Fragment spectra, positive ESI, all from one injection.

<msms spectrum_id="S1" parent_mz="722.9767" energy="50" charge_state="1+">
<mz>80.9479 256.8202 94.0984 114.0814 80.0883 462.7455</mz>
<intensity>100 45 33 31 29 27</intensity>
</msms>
Unknown. Eluted at 506 s.

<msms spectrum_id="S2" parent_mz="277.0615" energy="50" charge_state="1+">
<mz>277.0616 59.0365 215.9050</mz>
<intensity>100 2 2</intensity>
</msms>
Best structure, with high confidence: 4-(2-Hydroxyethyl)-1-piperazineethanesulfonic acid, O=S(=O)(O)CCN1CCN(CCO)CC1 (C8H18N2O4S, [M+K]+). Likely class: Diazinanes. This ion alone may not settle the call. (p = 0.91). Eluted at 579 s.

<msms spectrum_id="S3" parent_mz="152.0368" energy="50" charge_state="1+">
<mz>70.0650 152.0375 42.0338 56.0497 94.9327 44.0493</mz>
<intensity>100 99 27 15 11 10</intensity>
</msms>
Composition C4H10NO3S+; not identified further. Possibly formed in the source. (p = 0.91). Eluted at 580 s.
Assigned peaks: m/z 152.0375 C4H10NO3S+ precursor | m/z 70.0650 C4H8N+ | m/z 56.0497 C3H6N+ | m/z 44.0493 C2H6N+ | m/z 42.0338 C2H4N+

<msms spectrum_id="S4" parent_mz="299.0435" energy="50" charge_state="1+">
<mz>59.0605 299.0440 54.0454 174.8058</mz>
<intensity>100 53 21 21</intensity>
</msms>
Composition C8H17KN2NaO4S+; not identified further. This ion alone may not settle the call. (p = 0.93). Eluted at 588 s.
Assigned peaks: m/z 299.0440 C8H17KN2NaO4S+ precursor | m/z 59.0605 C2H7N2+

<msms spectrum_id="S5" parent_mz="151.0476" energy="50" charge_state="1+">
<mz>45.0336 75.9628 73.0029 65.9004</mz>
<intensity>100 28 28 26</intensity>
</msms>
Composition C5H8N2NaO2+; not identified further. This ion alone may not settle the call. (p = 0.93). Eluted at 601 s.
Assigned peaks: m/z 45.0336 C2H5O+

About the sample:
Species: Homo sapiens (uninfected)
Mass spectrometer: Thermo Orbitrap Exploris 240
Dose: 41 µM
Time: 8 h
Material: red blood cells
Health: uninfected
Run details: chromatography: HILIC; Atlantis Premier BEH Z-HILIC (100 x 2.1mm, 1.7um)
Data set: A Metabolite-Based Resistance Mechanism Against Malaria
